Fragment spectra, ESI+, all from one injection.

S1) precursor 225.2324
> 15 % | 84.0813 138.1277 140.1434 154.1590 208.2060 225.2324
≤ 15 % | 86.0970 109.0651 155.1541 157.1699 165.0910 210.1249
C14H29N2+; most likely C14H28N2 as [M+H]+. No structure assigned. Retention 8.4 min.
Assigned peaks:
- m/z 84.0813 C5H10N+
- m/z 86.0970 C5H12N+
- m/z 138.1277 C9H16N+
- m/z 140.1434 C9H18N+
- m/z 154.1590 C10H20N+
- m/z 157.1699 C9H21N2+
- m/z 208.2060 C14H26N+
- m/z 225.2324 precursor

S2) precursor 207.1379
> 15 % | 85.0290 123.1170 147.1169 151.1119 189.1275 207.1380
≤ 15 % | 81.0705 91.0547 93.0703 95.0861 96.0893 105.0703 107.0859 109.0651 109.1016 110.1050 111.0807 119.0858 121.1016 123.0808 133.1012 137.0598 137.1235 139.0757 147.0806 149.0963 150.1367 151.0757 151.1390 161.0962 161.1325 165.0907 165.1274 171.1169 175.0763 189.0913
The ion is C13H19O2+. Retention 8.4 min.
Assigned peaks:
- m/z 81.0705 C6H9+
- m/z 85.0290 C4H5O2+
- m/z 91.0547 C7H7+
- m/z 93.0703 C7H9+
- m/z 95.0861 C7H11+
- m/z 105.0703 C8H9+
- m/z 107.0859 C8H11+
- m/z 109.0651 C7H9O+
- m/z 109.1016 C8H13+
- m/z 111.0807 C7H11O+
- m/z 119.0858 C9H11+
- m/z 121.1016 C9H13+
- m/z 123.0808 C8H11O+
- m/z 123.1170 C9H15+
- m/z 133.1012 C10H13+
- m/z 137.0598 C8H9O2+
- m/z 139.0757 C8H11O2+
- m/z 147.0806 C10H11O+
- m/z 147.1169 C11H15+
- m/z 149.0963 C10H13O+
- m/z 151.0757 C9H11O2+
- m/z 151.1119 C10H15O+
- m/z 161.0962 C11H13O+
- m/z 161.1325 C12H17+
- m/z 165.0907 C10H13O2+
- m/z 165.1274 C11H17O+
- m/z 171.1169 C13H15+
- m/z 189.1275 C13H17O+
- m/z 207.1380 precursor

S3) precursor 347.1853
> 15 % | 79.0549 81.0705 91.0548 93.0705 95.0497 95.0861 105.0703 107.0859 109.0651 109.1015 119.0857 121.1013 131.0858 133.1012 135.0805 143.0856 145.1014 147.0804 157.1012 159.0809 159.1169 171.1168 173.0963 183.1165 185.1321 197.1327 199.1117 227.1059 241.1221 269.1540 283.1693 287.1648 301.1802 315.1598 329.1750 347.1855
The ion is C20H27O5+. Retention 8.5 min.
Assigned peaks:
- m/z 79.0549 C6H7+
- m/z 81.0705 C6H9+
- m/z 91.0548 C7H7+
- m/z 93.0705 C7H9+
- m/z 95.0497 C6H7O+
- m/z 95.0861 C7H11+
- m/z 105.0703 C8H9+
- m/z 107.0859 C8H11+
- m/z 109.0651 C7H9O+
- m/z 109.1015 C8H13+
- m/z 119.0857 C9H11+
- m/z 121.1013 C9H13+
- m/z 131.0858 C10H11+
- m/z 133.1012 C10H13+
- m/z 135.0805 C9H11O+
- m/z 143.0856 C11H11+
- m/z 145.1014 C11H13+
- m/z 147.0804 C10H11O+
- m/z 157.1012 C12H13+
- m/z 159.0809 C11H11O+
- m/z 159.1169 C12H15+
- m/z 171.1168 C13H15+
- m/z 173.0963 C12H13O+
- m/z 183.1165 C14H15+
- m/z 185.1321 C14H17+
- m/z 197.1327 C15H17+
- m/z 199.1117 C14H15O+
- m/z 241.1221 C16H17O2+
- m/z 269.1540 C18H21O2+
- m/z 283.1693 C19H23O2+
- m/z 287.1648 C18H23O3+
- m/z 301.1802 C19H25O3+
- m/z 315.1598 C19H23O4+
- m/z 329.1750 C20H25O4+
- m/z 347.1855 precursor

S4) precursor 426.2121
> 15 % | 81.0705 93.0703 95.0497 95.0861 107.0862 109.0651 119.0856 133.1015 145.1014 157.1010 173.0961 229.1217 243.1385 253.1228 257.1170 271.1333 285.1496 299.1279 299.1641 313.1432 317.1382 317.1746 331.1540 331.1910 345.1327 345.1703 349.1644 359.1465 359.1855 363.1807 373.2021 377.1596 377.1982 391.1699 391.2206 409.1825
C21H32NO8+; most likely C21H28O8 as [M+NH4]+. No structure assigned. Retention 8.5 min.
Assigned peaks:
- m/z 81.0705 C6H9+
- m/z 93.0703 C7H9+
- m/z 95.0497 C6H7O+
- m/z 95.0861 C7H11+
- m/z 107.0862 C8H11+
- m/z 109.0651 C7H9O+
- m/z 119.0856 C9H11+
- m/z 133.1015 C10H13+
- m/z 145.1014 C11H13+
- m/z 157.1010 C12H13+
- m/z 173.0961 C12H13O+
- m/z 243.1385 C16H19O2+
- m/z 285.1496 C18H21O3+
- m/z 299.1279 C18H19O4+
- m/z 299.1641 C19H23O3+
- m/z 331.1910 C20H27O4+
- m/z 345.1703 C20H25O5+
- m/z 363.1807 C20H27O6+
- m/z 377.1596 C20H25O7+

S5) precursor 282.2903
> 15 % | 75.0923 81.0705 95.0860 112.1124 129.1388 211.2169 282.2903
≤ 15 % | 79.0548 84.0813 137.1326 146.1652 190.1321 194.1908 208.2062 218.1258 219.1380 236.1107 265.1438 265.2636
C17H36N3+; most likely C17H35N3 as [M+H]+. No structure assigned. Retention 8.5 min.
Possible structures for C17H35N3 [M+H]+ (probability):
- CC(C)=CCCC(C)=CCNCCCNCCCCN (in silico) 0.08
- CC(C)=CCCC(C)=CCNCCCCNCCCN (in silico) 0.06
- not listed 0.86
Assigned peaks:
- m/z 75.0923 C3H11N2+
- m/z 79.0548 C6H7+
- m/z 81.0705 C6H9+
- m/z 84.0813 C5H10N+
- m/z 95.0860 C7H11+
- m/z 112.1124 C7H14N+
- m/z 129.1388 C7H17N2+
- m/z 137.1326 C10H17+
- m/z 146.1652 C7H20N3+
- m/z 211.2169 C13H27N2+
- m/z 265.2636 C17H33N2+
- m/z 282.2903 precursor

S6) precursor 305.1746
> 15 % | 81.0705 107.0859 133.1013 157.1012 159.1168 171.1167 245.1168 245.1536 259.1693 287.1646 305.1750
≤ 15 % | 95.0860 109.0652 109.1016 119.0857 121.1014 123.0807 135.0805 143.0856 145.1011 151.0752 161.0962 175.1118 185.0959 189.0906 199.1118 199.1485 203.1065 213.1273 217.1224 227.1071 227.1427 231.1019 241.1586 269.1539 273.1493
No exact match. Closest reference: parthenolide, C=C1C(=O)OC2C1CCC(C)=CCCC1(C)OC21 ([M+H]+ 249.1485), shifted by +56.0262 (+C3H4O). Formula C18H24O4, [M+H]+. The formula is firmer than the structure. Retention 8.5 min.
Assigned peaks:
- m/z 81.0705 C6H9+
- m/z 95.0860 C7H11+
- m/z 107.0859 C8H11+
- m/z 109.0652 C7H9O+
- m/z 109.1016 C8H13+
- m/z 119.0857 C9H11+
- m/z 121.1014 C9H13+
- m/z 123.0807 C8H11O+
- m/z 133.1013 C10H13+
- m/z 135.0805 C9H11O+
- m/z 143.0856 C11H11+
- m/z 145.1011 C11H13+
- m/z 151.0752 C9H11O2+
- m/z 157.1012 C12H13+
- m/z 159.1168 C12H15+
- m/z 161.0962 C11H13O+
- m/z 171.1167 C13H15+
- m/z 175.1118 C12H15O+
- m/z 185.0959 C13H13O+
- m/z 199.1118 C14H15O+
- m/z 203.1065 C13H15O2+
- m/z 213.1273 C15H17O+
- m/z 217.1224 C14H17O2+
- m/z 227.1071 C15H15O2+
- m/z 227.1427 C16H19O+
- m/z 231.1019 C14H15O3+
- m/z 241.1586 C17H21O+
- m/z 245.1536 C16H21O2+
- m/z 259.1693 C17H23O2+
- m/z 269.1539 C18H21O2+
- m/z 287.1646 C18H23O3+
- m/z 305.1750 precursor

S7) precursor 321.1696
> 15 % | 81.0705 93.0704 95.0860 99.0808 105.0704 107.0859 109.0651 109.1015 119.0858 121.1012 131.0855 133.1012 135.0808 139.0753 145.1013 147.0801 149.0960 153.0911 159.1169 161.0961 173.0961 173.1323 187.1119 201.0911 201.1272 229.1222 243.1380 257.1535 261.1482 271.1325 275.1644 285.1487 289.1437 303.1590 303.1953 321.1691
The ion is C18H25O5+. Retention 8.5 min.
Assigned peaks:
- m/z 81.0705 C6H9+
- m/z 93.0704 C7H9+
- m/z 95.0860 C7H11+
- m/z 99.0808 C6H11O+
- m/z 105.0704 C8H9+
- m/z 107.0859 C8H11+
- m/z 109.0651 C7H9O+
- m/z 109.1015 C8H13+
- m/z 119.0858 C9H11+
- m/z 121.1012 C9H13+
- m/z 131.0855 C10H11+
- m/z 133.1012 C10H13+
- m/z 135.0808 C9H11O+
- m/z 139.0753 C8H11O2+
- m/z 145.1013 C11H13+
- m/z 147.0801 C10H11O+
- m/z 149.0960 C10H13O+
- m/z 153.0911 C9H13O2+
- m/z 159.1169 C12H15+
- m/z 161.0961 C11H13O+
- m/z 173.0961 C12H13O+
- m/z 173.1323 C13H17+
- m/z 187.1119 C13H15O+
- m/z 201.0911 C13H13O2+
- m/z 201.1272 C14H17O+
- m/z 229.1222 C15H17O2+
- m/z 243.1380 C16H19O2+
- m/z 257.1535 C17H21O2+
- m/z 275.1644 C17H23O3+
- m/z 285.1487 C18H21O3+
- m/z 289.1437 C17H21O4+
- m/z 303.1590 C18H23O4+
- m/z 321.1691 precursor

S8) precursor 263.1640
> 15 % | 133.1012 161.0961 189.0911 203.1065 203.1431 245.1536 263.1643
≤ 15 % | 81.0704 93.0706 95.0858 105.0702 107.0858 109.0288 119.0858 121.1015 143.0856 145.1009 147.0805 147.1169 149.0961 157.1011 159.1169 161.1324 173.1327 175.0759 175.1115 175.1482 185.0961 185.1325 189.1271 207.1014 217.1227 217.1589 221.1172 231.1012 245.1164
The ion is C16H23O3+. Retention 8.5 min.
Assigned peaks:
- m/z 81.0704 C6H9+
- m/z 93.0706 C7H9+
- m/z 95.0858 C7H11+
- m/z 105.0702 C8H9+
- m/z 107.0858 C8H11+
- m/z 109.0288 C6H5O2+
- m/z 119.0858 C9H11+
- m/z 121.1015 C9H13+
- m/z 133.1012 C10H13+
- m/z 143.0856 C11H11+
- m/z 145.1009 C11H13+
- m/z 147.0805 C10H11O+
- m/z 147.1169 C11H15+
- m/z 149.0961 C10H13O+
- m/z 157.1011 C12H13+
- m/z 159.1169 C12H15+
- m/z 161.0961 C11H13O+
- m/z 161.1324 C12H17+
- m/z 173.1327 C13H17+
- m/z 175.0759 C11H11O2+
- m/z 175.1115 C12H15O+
- m/z 175.1482 C13H19+
- m/z 185.0961 C13H13O+
- m/z 185.1325 C14H17+
- m/z 189.0911 C12H13O2+
- m/z 189.1271 C13H17O+
- m/z 203.1065 C13H15O2+
- m/z 203.1431 C14H19O+
- m/z 207.1014 C12H15O3+
- m/z 217.1227 C14H17O2+
- m/z 217.1589 C15H21O+
- m/z 221.1172 C13H17O3+
- m/z 245.1536 C16H21O2+
- m/z 263.1643 precursor

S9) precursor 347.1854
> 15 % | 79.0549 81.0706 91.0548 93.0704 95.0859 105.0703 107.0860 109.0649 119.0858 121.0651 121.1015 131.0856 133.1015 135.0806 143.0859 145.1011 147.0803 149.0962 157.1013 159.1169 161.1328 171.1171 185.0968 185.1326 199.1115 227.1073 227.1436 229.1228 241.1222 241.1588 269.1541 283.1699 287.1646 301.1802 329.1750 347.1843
The ion is C20H27O5+. Retention 8.6 min.
Assigned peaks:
- m/z 79.0549 C6H7+
- m/z 81.0706 C6H9+
- m/z 91.0548 C7H7+
- m/z 93.0704 C7H9+
- m/z 95.0859 C7H11+
- m/z 105.0703 C8H9+
- m/z 107.0860 C8H11+
- m/z 109.0649 C7H9O+
- m/z 119.0858 C9H11+
- m/z 121.0651 C8H9O+
- m/z 121.1015 C9H13+
- m/z 131.0856 C10H11+
- m/z 133.1015 C10H13+
- m/z 135.0806 C9H11O+
- m/z 143.0859 C11H11+
- m/z 145.1011 C11H13+
- m/z 147.0803 C10H11O+
- m/z 149.0962 C10H13O+
- m/z 157.1013 C12H13+
- m/z 159.1169 C12H15+
- m/z 161.1328 C12H17+
- m/z 171.1171 C13H15+
- m/z 185.0968 C13H13O+
- m/z 185.1326 C14H17+
- m/z 199.1115 C14H15O+
- m/z 227.1073 C15H15O2+
- m/z 227.1436 C16H19O+
- m/z 229.1228 C15H17O2+
- m/z 241.1222 C16H17O2+
- m/z 241.1588 C17H21O+
- m/z 269.1541 C18H21O2+
- m/z 283.1699 C19H23O2+
- m/z 287.1646 C18H23O3+
- m/z 301.1802 C19H25O3+
- m/z 329.1750 C20H25O4+
- m/z 347.1843 precursor

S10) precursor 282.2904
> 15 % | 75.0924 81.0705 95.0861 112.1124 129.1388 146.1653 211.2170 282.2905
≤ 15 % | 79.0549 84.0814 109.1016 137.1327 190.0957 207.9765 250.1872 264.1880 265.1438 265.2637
C17H36N3+; most likely C17H35N3 as [M+H]+. No structure assigned. Retention 8.6 min.
Possible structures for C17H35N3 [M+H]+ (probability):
- CC(C)=CCCC(C)=CCNCCCNCCCCN (in silico) 0.08
- CC(C)=CCCC(C)=CCNCCCCNCCCN (in silico) 0.06
- not listed 0.86
Assigned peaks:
- m/z 75.0924 C3H11N2+
- m/z 79.0549 C6H7+
- m/z 81.0705 C6H9+
- m/z 84.0814 C5H10N+
- m/z 95.0861 C7H11+
- m/z 112.1124 C7H14N+
- m/z 129.1388 C7H17N2+
- m/z 137.1327 C10H17+
- m/z 146.1653 C7H20N3+
- m/z 211.2170 C13H27N2+
- m/z 265.2637 C17H33N2+
- m/z 282.2905 precursor

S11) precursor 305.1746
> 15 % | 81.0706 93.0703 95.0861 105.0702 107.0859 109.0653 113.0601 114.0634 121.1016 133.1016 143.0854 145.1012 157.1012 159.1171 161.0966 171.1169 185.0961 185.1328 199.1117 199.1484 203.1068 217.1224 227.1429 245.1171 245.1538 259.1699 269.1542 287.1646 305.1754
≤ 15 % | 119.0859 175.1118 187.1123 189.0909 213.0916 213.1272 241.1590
The ion is C18H25O4+. Retention 8.6 min.
Assigned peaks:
- m/z 81.0706 C6H9+
- m/z 93.0703 C7H9+
- m/z 95.0861 C7H11+
- m/z 105.0702 C8H9+
- m/z 107.0859 C8H11+
- m/z 109.0653 C7H9O+
- m/z 113.0601 C6H9O2+
- m/z 119.0859 C9H11+
- m/z 121.1016 C9H13+
- m/z 133.1016 C10H13+
- m/z 143.0854 C11H11+
- m/z 145.1012 C11H13+
- m/z 157.1012 C12H13+
- m/z 159.1171 C12H15+
- m/z 161.0966 C11H13O+
- m/z 171.1169 C13H15+
- m/z 175.1118 C12H15O+
- m/z 185.0961 C13H13O+
- m/z 185.1328 C14H17+
- m/z 187.1123 C13H15O+
- m/z 189.0909 C12H13O2+
- m/z 199.1117 C14H15O+
- m/z 199.1484 C15H19+
- m/z 203.1068 C13H15O2+
- m/z 213.1272 C15H17O+
- m/z 217.1224 C14H17O2+
- m/z 227.1429 C16H19O+
- m/z 241.1590 C17H21O+
- m/z 245.1171 C15H17O3+
- m/z 245.1538 C16H21O2+
- m/z 259.1699 C17H23O2+
- m/z 269.1542 C18H21O2+
- m/z 287.1646 C18H23O3+
- m/z 305.1754 precursor

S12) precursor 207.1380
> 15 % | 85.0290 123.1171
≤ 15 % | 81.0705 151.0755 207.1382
The ion is C13H19O2+. Retention 8.6 min.
Assigned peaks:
- m/z 81.0705 C6H9+
- m/z 85.0290 C4H5O2+
- m/z 123.1171 C9H15+
- m/z 207.1382 precursor

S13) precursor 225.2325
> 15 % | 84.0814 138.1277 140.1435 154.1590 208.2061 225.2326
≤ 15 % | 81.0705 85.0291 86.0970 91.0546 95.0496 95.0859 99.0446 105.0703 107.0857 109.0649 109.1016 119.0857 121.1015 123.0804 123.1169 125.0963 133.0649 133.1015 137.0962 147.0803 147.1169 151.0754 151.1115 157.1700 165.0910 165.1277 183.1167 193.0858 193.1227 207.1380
C14H29N2+; most likely C14H28N2 as [M+H]+. No structure assigned. Retention 8.6 min.
Assigned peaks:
- m/z 81.0705 C6H9+
- m/z 84.0814 C5H10N+
- m/z 86.0970 C5H12N+
- m/z 95.0859 C7H11+
- m/z 105.0703 C8H9+
- m/z 107.0857 C8H11+
- m/z 109.1016 C8H13+
- m/z 119.0857 C9H11+
- m/z 121.1015 C9H13+
- m/z 123.1169 C9H15+
- m/z 138.1277 C9H16N+
- m/z 140.1435 C9H18N+
- m/z 154.1590 C10H20N+
- m/z 157.1700 C9H21N2+
- m/z 208.2061 C14H26N+
- m/z 225.2326 precursor

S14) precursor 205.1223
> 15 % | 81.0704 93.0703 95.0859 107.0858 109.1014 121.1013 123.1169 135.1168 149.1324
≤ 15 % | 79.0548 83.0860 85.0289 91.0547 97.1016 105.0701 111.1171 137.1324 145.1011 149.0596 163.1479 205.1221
The ion is C13H17O2+. Retention 8.6 min.
Assigned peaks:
- m/z 79.0548 C6H7+
- m/z 81.0704 C6H9+
- m/z 83.0860 C6H11+
- m/z 85.0289 C4H5O2+
- m/z 91.0547 C7H7+
- m/z 93.0703 C7H9+
- m/z 95.0859 C7H11+
- m/z 97.1016 C7H13+
- m/z 107.0858 C8H11+
- m/z 109.1014 C8H13+
- m/z 121.1013 C9H13+
- m/z 123.1169 C9H15+
- m/z 135.1168 C10H15+
- m/z 149.0596 C9H9O2+
- m/z 149.1324 C11H17+
- m/z 205.1221 precursor

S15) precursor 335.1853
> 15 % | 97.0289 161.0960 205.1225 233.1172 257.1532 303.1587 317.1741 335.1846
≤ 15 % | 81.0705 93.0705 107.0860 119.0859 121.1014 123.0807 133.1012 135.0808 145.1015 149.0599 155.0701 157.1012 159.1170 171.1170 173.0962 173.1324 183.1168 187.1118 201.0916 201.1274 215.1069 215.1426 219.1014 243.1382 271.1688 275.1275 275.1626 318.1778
The ion is C19H27O5+. Retention 8.6 min.
Assigned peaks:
- m/z 81.0705 C6H9+
- m/z 93.0705 C7H9+
- m/z 97.0289 C5H5O2+
- m/z 107.0860 C8H11+
- m/z 119.0859 C9H11+
- m/z 121.1014 C9H13+
- m/z 123.0807 C8H11O+
- m/z 133.1012 C10H13+
- m/z 135.0808 C9H11O+
- m/z 145.1015 C11H13+
- m/z 149.0599 C9H9O2+
- m/z 155.0701 C8H11O3+
- m/z 157.1012 C12H13+
- m/z 159.1170 C12H15+
- m/z 161.0960 C11H13O+
- m/z 171.1170 C13H15+
- m/z 173.0962 C12H13O+
- m/z 173.1324 C13H17+
- m/z 183.1168 C14H15+
- m/z 187.1118 C13H15O+
- m/z 201.0916 C13H13O2+
- m/z 201.1274 C14H17O+
- m/z 205.1225 C13H17O2+
- m/z 215.1069 C14H15O2+
- m/z 219.1014 C13H15O3+
- m/z 233.1172 C14H17O3+
- m/z 243.1382 C16H19O2+
- m/z 335.1846 precursor

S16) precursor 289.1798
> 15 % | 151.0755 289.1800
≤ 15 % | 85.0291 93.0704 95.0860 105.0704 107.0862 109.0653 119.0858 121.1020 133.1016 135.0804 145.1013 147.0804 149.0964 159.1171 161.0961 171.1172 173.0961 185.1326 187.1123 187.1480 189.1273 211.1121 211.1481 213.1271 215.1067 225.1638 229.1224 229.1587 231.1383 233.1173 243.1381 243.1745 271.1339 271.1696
The ion is C18H25O3+. Retention 8.7 min.
Assigned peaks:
- m/z 109.0653 C7H9O+
- m/z 151.0755 C9H11O2+
- m/z 159.1171 C12H15+
- m/z 215.1067 C14H15O2+
- m/z 229.1224 C15H17O2+
- m/z 229.1587 C16H21O+
- m/z 233.1173 C14H17O3+
- m/z 271.1696 C18H23O2+
- m/z 289.1800 precursor

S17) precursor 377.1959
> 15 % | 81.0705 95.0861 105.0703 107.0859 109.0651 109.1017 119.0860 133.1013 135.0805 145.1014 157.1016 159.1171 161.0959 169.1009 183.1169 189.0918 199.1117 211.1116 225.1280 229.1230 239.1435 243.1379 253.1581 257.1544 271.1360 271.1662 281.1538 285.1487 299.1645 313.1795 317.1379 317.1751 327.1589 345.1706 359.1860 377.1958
C21H29O6+; most likely C21H28O6 as [M+H]+. No structure assigned. Class: Prenol lipids. Retention 8.7 min.
Assigned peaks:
- m/z 81.0705 C6H9+
- m/z 95.0861 C7H11+
- m/z 105.0703 C8H9+
- m/z 107.0859 C8H11+
- m/z 109.0651 C7H9O+
- m/z 109.1017 C8H13+
- m/z 119.0860 C9H11+
- m/z 133.1013 C10H13+
- m/z 135.0805 C9H11O+
- m/z 145.1014 C11H13+
- m/z 157.1016 C12H13+
- m/z 159.1171 C12H15+
- m/z 161.0959 C11H13O+
- m/z 169.1009 C13H13+
- m/z 183.1169 C14H15+
- m/z 189.0918 C12H13O2+
- m/z 199.1117 C14H15O+
- m/z 211.1116 C15H15O+
- m/z 225.1280 C16H17O+
- m/z 229.1230 C15H17O2+
- m/z 239.1435 C17H19O+
- m/z 243.1379 C16H19O2+
- m/z 257.1544 C17H21O2+
- m/z 281.1538 C19H21O2+
- m/z 285.1487 C18H21O3+
- m/z 299.1645 C19H23O3+
- m/z 317.1751 C19H25O4+
- m/z 345.1706 C20H25O5+
- m/z 359.1860 C21H27O5+
- m/z 377.1958 precursor

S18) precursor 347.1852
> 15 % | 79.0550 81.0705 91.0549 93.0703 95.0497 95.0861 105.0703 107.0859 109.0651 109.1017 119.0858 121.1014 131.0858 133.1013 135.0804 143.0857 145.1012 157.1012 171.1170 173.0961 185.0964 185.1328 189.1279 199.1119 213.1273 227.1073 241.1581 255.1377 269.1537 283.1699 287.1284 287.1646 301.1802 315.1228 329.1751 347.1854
The ion is C20H27O5+. Retention 8.7 min.
Assigned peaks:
- m/z 79.0550 C6H7+
- m/z 81.0705 C6H9+
- m/z 91.0549 C7H7+
- m/z 93.0703 C7H9+
- m/z 95.0497 C6H7O+
- m/z 95.0861 C7H11+
- m/z 105.0703 C8H9+
- m/z 107.0859 C8H11+
- m/z 109.0651 C7H9O+
- m/z 109.1017 C8H13+
- m/z 119.0858 C9H11+
- m/z 121.1014 C9H13+
- m/z 131.0858 C10H11+
- m/z 133.1013 C10H13+
- m/z 135.0804 C9H11O+
- m/z 143.0857 C11H11+
- m/z 145.1012 C11H13+
- m/z 157.1012 C12H13+
- m/z 171.1170 C13H15+
- m/z 173.0961 C12H13O+
- m/z 185.0964 C13H13O+
- m/z 185.1328 C14H17+
- m/z 189.1279 C13H17O+
- m/z 199.1119 C14H15O+
- m/z 213.1273 C15H17O+
- m/z 227.1073 C15H15O2+
- m/z 269.1537 C18H21O2+
- m/z 283.1699 C19H23O2+
- m/z 287.1284 C17H19O4+
- m/z 287.1646 C18H23O3+
- m/z 301.1802 C19H25O3+
- m/z 329.1751 C20H25O4+
- m/z 347.1854 precursor

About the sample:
Source given for the study: environmental samples
MS platform: Q Exactive
Preparation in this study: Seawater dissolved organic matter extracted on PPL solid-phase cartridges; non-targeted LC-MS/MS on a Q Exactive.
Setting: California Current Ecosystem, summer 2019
Extract: PPL solid-phase extraction
Material: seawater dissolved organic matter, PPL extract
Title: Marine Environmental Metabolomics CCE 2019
